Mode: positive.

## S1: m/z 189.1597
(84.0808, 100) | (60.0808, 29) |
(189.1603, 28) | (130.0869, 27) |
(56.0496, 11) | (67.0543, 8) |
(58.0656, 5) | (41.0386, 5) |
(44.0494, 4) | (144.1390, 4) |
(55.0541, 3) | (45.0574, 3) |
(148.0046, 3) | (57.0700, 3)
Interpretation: [M+H]+ of Nepsilon,nepsilon,nepsilon-trimethyllysine (C9H20N2O2); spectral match. C[N+](C)(C)CCCCC(N)C(=O)[O-]. Compound class: Organic acids and derivatives / Carboxylic acids and derivatives. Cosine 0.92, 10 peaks.
Annotated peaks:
  189.1603 = C9H21N2O2+ precursor
  144.1390 = C8H18NO+ (loss of CH3NO)
  130.0869 = C6H12NO2+ (loss of C3H9N)
  84.0808 = C5H10N+
  67.0543 = C5H7+
  60.0808 = C3H10N+ protonated trimethylamine
  58.0656 = C3H8N+ dimethyliminium
  57.0700 = C4H9+
  56.0496 = C3H6N+
  41.0386 = C3H5+

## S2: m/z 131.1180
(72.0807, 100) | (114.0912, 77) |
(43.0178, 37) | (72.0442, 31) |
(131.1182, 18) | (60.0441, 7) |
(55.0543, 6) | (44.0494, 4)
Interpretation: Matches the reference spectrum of N-acetylputrescine. Formula C6H14N2O, ion [M+H]+, structure CC(=O)NCCCCN. Compound class: Organic acids and derivatives / Carboximidic acids and derivatives. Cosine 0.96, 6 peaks.
Annotated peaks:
  131.1182 = C6H15N2O+ precursor
  114.0912 = C6H12NO+ (loss of NH3)
  72.0807 = C4H10N+ (*CCCCN)
  72.0442 = C3H6NO+ (loss of C3H9N)
  60.0441 = C2H6NO+ (loss of C4H9N)
  55.0543 = C4H7+ (loss of C2H8N2O)
  43.0178 = C2H3O+ (loss of C4H12N2)

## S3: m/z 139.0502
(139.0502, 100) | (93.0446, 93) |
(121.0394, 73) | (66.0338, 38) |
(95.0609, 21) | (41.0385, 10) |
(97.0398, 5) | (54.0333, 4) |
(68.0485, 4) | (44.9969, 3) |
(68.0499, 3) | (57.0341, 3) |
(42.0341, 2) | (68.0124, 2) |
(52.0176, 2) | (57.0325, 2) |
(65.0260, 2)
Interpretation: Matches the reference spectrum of Urocanic acid. Formula C6H6N2O2, ion [M+H]+, structure O=C(O)C=Cc1cnc[nH]1. Class: Azoles. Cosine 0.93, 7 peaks.
Annotated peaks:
  139.0502 = C6H7N2O2+ precursor
  121.0394 = C6H5N2O+ (loss of H2O)
  97.0398 = C4H5N2O+ (loss of C2H2O)
  95.0609 = C5H7N2+ (loss of CO2)
  93.0446 = C5H5N2+ (loss of CH2O2)
  68.0499 = C4H6N+ (loss of C2HNO2)
  68.0485 = C4H6N+ (loss of C2HNO2)
  66.0338 = C4H4N+ (loss of C2H3NO2)
  44.9969 = CHO2+ (loss of C5H6N2)
  41.0385 = C3H5+ (loss of C3H2N2O2)

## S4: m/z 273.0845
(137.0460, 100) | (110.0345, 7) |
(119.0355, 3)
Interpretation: Composition C10H9N8O2+; not identified further. Class: Imidazopyrimidines. Estimated probability 0.98.
Annotated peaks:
  137.0460 = C5H5N4O+
  110.0345 = C4H4N3O+

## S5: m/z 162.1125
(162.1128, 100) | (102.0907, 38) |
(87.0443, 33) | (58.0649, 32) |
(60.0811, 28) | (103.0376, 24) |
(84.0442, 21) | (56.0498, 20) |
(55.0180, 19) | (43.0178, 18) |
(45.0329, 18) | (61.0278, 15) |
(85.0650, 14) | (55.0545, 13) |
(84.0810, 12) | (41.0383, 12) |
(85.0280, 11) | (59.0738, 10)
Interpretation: Composition C7H16NO3+; not identified further. Estimated probability 1.00.
Annotated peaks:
  162.1128 = C7H16NO3+ precursor
  102.0907 = C5H12NO+ (loss of C2H4O2)
  87.0443 = C4H7O2+ (loss of C3H9NO)
  85.0650 = C5H9O+ (loss of C2H7NO2)
  85.0280 = C4H5O2+ (loss of C3H11NO)
  84.0810 = C5H10N+ (loss of C2H6O3)
  84.0442 = C4H6NO+ (loss of C3H10O2)
  61.0278 = C2H5O2+
  60.0811 = C3H10N+
  58.0649 = C3H8N+
  56.0498 = C3H6N+
  55.0545 = C4H7+
  55.0180 = C3H3O+
  45.0329 = C2H5O+
  43.0178 = C2H3O+
  41.0383 = C3H5+

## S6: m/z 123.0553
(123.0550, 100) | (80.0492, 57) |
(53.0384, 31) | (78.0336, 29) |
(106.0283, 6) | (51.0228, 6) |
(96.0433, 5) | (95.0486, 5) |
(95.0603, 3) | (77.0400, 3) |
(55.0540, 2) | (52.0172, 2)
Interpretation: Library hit: Nicotinamide; C6H6N2O; [M+H]+; n1cccc(C(N)=O)c1. (Organoheterocyclic compounds > Pyridines and derivatives). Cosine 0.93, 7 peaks.
Annotated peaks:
  123.0550 = C6H7N2O+ precursor
  106.0283 = C6H4NO+ (loss of NH3)
  95.0603 = C5H7N2+ (loss of CO)
  80.0492 = C5H6N+ (loss of HNCO)
  78.0336 = C5H4N+ (loss of CH3NO)
  53.0384 = C4H5+ (loss of C2H2N2O)
  52.0172 = C3H2N+ (loss of C3H5NO)
  51.0228 = C4H3+ (loss of C2H4N2O)

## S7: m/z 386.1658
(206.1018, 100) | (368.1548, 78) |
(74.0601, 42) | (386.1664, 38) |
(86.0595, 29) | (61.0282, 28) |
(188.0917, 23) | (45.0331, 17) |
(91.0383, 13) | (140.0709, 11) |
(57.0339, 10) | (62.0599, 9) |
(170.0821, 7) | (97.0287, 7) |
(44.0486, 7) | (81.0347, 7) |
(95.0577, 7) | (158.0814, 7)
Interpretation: Ion C14H28NO11+, likely [M+H]+ of C14H27NO11; structure open. Class: Organooxygen compounds. Estimated probability 0.94.
Annotated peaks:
  386.1664 = C14H28NO11+ precursor
  368.1548 = C14H26NO10+ (loss of H2O)
  206.1018 = C8H16NO5+
  188.0917 = C8H14NO4+
  170.0821 = C8H12NO3+
  158.0814 = C7H12NO3+
  140.0709 = C7H10NO2+
  97.0287 = C5H5O2+
  91.0383 = C3H7O3+
  86.0595 = C4H8NO+
  74.0601 = C3H8NO+
  62.0599 = C2H8NO+
  61.0282 = C2H5O2+
  57.0339 = C3H5O+
  45.0331 = C2H5O+
  44.0486 = C2H6N+

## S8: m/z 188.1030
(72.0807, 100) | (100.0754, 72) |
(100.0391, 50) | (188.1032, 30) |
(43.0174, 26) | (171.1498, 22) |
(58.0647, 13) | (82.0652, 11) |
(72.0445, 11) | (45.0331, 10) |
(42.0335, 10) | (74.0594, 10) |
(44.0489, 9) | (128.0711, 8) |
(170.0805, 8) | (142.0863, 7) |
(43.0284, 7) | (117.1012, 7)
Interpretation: Tentative composition C7H14N3O3+. Estimated probability 0.85.
Annotated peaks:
  188.1032 = C7H14N3O3+ precursor
  128.0711 = C6H10NO2+ (loss of CH4N2O)
  100.0754 = C5H10NO+ (loss of C2H4N2O2)
  100.0391 = C4H6NO2+ (loss of C3H8N2O)
  82.0652 = C5H8N+
  74.0594 = C3H8NO+
  72.0807 = C4H10N+
  72.0445 = C3H6NO+
  58.0647 = C3H8N+
  45.0331 = C2H5O+
  44.0489 = C2H6N+
  43.0174 = C2H3O+
  42.0335 = C2H4N+

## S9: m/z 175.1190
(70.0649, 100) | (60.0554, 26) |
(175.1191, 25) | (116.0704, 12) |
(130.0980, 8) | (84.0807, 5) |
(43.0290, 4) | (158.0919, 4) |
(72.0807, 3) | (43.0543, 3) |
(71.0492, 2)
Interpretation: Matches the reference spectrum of Arginine. Formula C6H14N4O2, ion [M+H]+, structure N=C(N)NCCCC(N)C(=O)O. Belongs to Carboxylic acids and derivatives. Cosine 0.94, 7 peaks.
Annotated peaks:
  175.1191 = C6H15N4O2+ precursor
  158.0919 = C6H12N3O2+ (loss of NH3)
  130.0980 = C5H12N3O+ (loss of CH3NO)
  116.0704 = C5H10NO2+ (*CCCC(N)C(=O)O)
  72.0807 = C4H10N+
  71.0492 = C4H7O+
  70.0649 = C4H8N+

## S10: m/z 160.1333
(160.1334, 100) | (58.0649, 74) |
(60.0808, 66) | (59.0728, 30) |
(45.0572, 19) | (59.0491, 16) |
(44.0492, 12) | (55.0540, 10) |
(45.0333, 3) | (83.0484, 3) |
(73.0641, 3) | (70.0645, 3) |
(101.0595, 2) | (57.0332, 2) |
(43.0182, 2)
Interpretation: Composition C8H18NO2+; not identified further. Class: Carboxylic acids and derivatives. Estimated probability 1.00.
Annotated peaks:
  160.1334 = C8H18NO2+ precursor
  83.0484 = C5H7O+ (loss of C3H11NO)
  73.0641 = C4H9O+ (loss of C4H9NO)
  70.0645 = C4H8N+ (loss of C4H10O2)
  60.0808 = C3H10N+
  59.0491 = C3H7O+
  58.0649 = C3H8N+
  55.0540 = C4H7+
  45.0333 = C2H5O+
  44.0492 = C2H6N+

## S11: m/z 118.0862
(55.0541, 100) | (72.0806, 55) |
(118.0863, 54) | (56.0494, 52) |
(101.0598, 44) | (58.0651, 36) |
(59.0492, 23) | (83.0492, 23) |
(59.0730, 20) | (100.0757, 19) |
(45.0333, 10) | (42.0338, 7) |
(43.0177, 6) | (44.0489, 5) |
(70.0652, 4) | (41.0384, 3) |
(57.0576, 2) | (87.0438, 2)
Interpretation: Formula C5H11NO2, ion [M+H]+. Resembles 5-aminopentanoate (NCCCCC(=O)O) but not peak for peak; possibly an isomer. Alternative with the same formula: 3-Amino-2,2-dimethylpropanoic acid (CC(C)(CN)C(=O)O). Compound class: Carboxylic acids and derivatives. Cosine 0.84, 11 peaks.
Annotated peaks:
  118.0863 = C5H12NO2+ precursor
  101.0598 = C5H9O2+ (loss of NH3)
  100.0757 = C5H10NO+ (loss of H2O)
  83.0492 = C5H7O+ (loss of H2O + NH3)
  72.0806 = C4H10N+ (loss of CH2O2)
  59.0492 = C3H7O+ (loss of C2H5NO)
  56.0494 = C3H6N+ (loss of C2H6O2)
  55.0541 = C4H7+ (loss of CH5NO2)
  43.0177 = C2H3O+ (loss of C3H9NO)
  41.0384 = C3H5+ (loss of C2H7NO2)

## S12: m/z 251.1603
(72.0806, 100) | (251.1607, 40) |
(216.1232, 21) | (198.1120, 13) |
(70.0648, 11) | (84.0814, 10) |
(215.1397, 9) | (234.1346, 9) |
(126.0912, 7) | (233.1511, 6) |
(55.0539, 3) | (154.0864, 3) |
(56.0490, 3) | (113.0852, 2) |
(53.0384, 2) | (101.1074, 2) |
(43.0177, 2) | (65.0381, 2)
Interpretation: Ion C10H23N2O5+, likely [M+H]+ of C10H22N2O5; structure open. Class: Organooxygen compounds. Estimated probability 0.97.
Annotated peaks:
  251.1607 = C10H23N2O5+ precursor
  216.1232 = C10H18NO4+ (loss of H2O + NH3)
  215.1397 = C10H19N2O3+ (loss of 2 H2O)
  198.1120 = C10H16NO3+ (loss of 2 H2O + NH3)
  126.0912 = C7H12NO+
  84.0814 = C5H10N+
  72.0806 = C4H10N+
  70.0648 = C4H8N+
Ranked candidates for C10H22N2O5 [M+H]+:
  NCCCCNCC(=O)C(O)C(O)C(O)CO (in silico), p=5%
  NCCCCNC1C(O)OC(CO)C(O)C1O (in silico), p=4%
  NCCCCNCC1(O)OC(CO)C(O)C1O (in silico), p=4%
  NCCCCNC(C=O)C(O)C(O)C(O)CO (in silico), p=3%
  not listed, p=84%

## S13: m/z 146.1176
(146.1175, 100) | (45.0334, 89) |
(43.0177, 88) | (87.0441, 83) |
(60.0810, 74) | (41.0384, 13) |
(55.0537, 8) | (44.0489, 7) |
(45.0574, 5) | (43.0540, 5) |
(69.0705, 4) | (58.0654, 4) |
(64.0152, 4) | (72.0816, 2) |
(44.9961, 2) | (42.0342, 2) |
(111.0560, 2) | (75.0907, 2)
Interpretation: Deoxycarnitine, C7H15NO2, [M+H]+, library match (level 2). SMILES C[N+](C)(C)CCCC(=O)[O-]. (Fatty Acyls). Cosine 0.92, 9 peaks.
Annotated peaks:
  146.1175 = C7H16NO2+ precursor
  87.0441 = C4H7O2+ (loss of C3H9N)
  60.0810 = C3H10N+ protonated trimethylamine
  58.0654 = C3H8N+ dimethyliminium
  45.0334 = C2H5O+
  44.0489 = C2H6N+
  43.0540 = C3H7+
  43.0177 = C2H3O+
  41.0384 = C3H5+

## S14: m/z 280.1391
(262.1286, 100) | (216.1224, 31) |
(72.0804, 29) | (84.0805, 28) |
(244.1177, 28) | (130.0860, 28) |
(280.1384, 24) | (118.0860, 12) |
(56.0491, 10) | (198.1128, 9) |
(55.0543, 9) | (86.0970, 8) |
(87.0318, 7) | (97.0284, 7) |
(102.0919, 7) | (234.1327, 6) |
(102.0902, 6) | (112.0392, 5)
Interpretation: Ion C11H22NO7+, likely [M+H]+ of C11H21NO7; structure open. Estimated probability 0.90.
Annotated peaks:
  280.1384 = C11H22NO7+ precursor
  262.1286 = C11H20NO6+ (loss of H2O)
  244.1177 = C11H18NO5+ (loss of 2 H2O)
  234.1327 = C10H20NO5+ (loss of CH2O2)
  216.1224 = C10H18NO4+ (loss of CH2O2 + H2O)
  198.1128 = C10H16NO3+ (loss of CH6O4)
  130.0860 = C6H12NO2+
  118.0860 = C5H12NO2+
  112.0392 = C5H6NO2+
  102.0919 = C5H12NO+
  97.0284 = C5H5O2+
  86.0970 = C5H12N+
  84.0805 = C5H10N+
  72.0804 = C4H10N+
  56.0491 = C3H6N+
  55.0543 = C4H7+
Ranked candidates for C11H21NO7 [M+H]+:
  CC(C)C(NC(C=O)C(O)C(O)C(O)CO)C(=O)O, p=14%
  N-(1-deoxy-fructopyranos-1-yl)-valine betaine, CC(C)C(NCC1(O)OCC(O)C(O)C1O)C(=O)O, p=10%
  CC(C)C(NCC(=O)C(O)C(O)C(O)CO)C(=O)O, p=7%
  N-(1-Deoxy-1-fructosyl)valine, CC(C)C(NCC1(O)OC(CO)C(O)C1O)C(=O)O, p=5%
  CC(C)C(NC1OC(CO)C(O)C(O)C1O)C(=O)O, p=4%
  not listed, p=60%

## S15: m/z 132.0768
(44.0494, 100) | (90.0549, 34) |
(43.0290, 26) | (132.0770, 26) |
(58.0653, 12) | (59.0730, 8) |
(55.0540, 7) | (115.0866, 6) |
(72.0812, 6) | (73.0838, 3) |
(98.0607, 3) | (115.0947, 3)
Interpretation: Level 3: C4H9N3O2 | [M+H]+ | Creatine or isomer | CN(CC(=O)O)C(=N)N. Belongs to Organic acids and derivatives > Carboxylic acids and derivatives. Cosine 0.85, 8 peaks.
Annotated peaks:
  132.0770 = C4H10N3O2+ precursor
  90.0549 = C3H8NO2+ (loss of CH2N2)
  44.0494 = C2H6N+ (loss of C2H4N2O2)

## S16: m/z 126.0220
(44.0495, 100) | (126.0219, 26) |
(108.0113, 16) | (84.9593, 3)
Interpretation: [M+H]+ of C2H7NO3S: Taurine, NCCS(=O)(=O)O. Class: Organic sulfonic acids and derivatives. Estimated probability 0.93.
Annotated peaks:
  126.0219 = C2H8NO3S+ precursor
  108.0113 = C2H6NO2S+ (loss of H2O)
  44.0495 = C2H6N+ (loss of H2O3S)
Ranked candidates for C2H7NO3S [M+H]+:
  Taurine, NCCS(=O)(=O)O, p=93%
  not listed, p=7%

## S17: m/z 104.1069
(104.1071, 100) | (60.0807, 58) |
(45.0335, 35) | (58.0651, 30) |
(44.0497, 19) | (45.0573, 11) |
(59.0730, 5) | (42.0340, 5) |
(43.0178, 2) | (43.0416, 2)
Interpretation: Choline, C5H14NO, [M]+, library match (level 2). SMILES C[N+](C)(C)CCO. Belongs to Organic nitrogen compounds / Organonitrogen compounds. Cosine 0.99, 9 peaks.
Annotated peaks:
  104.1071 = C5H14NO+ precursor
  60.0807 = C3H10N+ protonated trimethylamine
  58.0651 = C3H8N+ dimethyliminium
  45.0335 = C2H5O+ (loss of C3H9N)
  44.0497 = C2H6N+ (loss of C3H8O)
  43.0178 = C2H3O+ (loss of C3H11N)
  42.0340 = C2H4N+ (loss of C3H10O)

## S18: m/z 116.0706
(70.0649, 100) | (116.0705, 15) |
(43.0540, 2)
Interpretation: Ion C5H10NO2+, likely [M+H]+ of C5H9NO2; structure open. Class: Carboxylic acids and derivatives. Estimated probability 0.98.
Annotated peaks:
  116.0705 = C5H10NO2+ precursor
  70.0649 = C4H8N+ (loss of CH2O2)
Ranked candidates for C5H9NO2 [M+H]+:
  Proline, O=C(O)C1CCCN1, p=34%
  not listed, p=66%

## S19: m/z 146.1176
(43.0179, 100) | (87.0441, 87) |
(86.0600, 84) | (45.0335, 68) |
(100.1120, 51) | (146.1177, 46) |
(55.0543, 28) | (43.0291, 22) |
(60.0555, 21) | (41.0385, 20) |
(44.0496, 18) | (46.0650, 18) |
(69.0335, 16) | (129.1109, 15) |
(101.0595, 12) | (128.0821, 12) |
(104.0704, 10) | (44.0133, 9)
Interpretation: Composition C7H16NO2+; not identified further. Estimated probability 1.00.
Annotated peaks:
  146.1177 = C7H16NO2+ precursor
  104.0704 = C4H10NO2+ (loss of C3H6)
  101.0595 = C5H9O2+ (loss of C2H7N)
  100.1120 = C6H14N+ (loss of CH2O2)
  87.0441 = C4H7O2+ (loss of C3H9N)
  86.0600 = C4H8NO+ (loss of C3H8O)
  69.0335 = C4H5O+ (loss of C3H11NO)
  55.0543 = C4H7+ (loss of C3H9NO2)
  46.0650 = C2H8N+
  45.0335 = C2H5O+
  44.0496 = C2H6N+
  44.0133 = CH2NO+
  43.0179 = C2H3O+
  41.0385 = C3H5+

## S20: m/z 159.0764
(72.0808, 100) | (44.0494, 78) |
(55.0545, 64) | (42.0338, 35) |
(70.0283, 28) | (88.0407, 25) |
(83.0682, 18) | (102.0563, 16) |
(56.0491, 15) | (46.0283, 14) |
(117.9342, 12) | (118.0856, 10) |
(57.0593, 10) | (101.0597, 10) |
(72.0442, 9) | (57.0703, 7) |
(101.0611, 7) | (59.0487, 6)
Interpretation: Ion C6H11N2O3+, likely [M+H]+ of C6H10N2O3; structure open. Estimated probability 0.96.
Annotated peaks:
  101.0597 = C5H9O2+ (loss of CH2N2O)
  72.0808 = C4H10N+ (loss of C2HNO3)
  72.0442 = C3H6NO+ (loss of C3H5NO2)
  70.0283 = C3H4NO+ (loss of C3H7NO2)
  59.0487 = C3H7O+
  57.0703 = C4H9+
  56.0491 = C3H6N+
  55.0545 = C4H7+
  46.0283 = CH4NO+
  44.0494 = C2H6N+
  42.0338 = C2H4N+
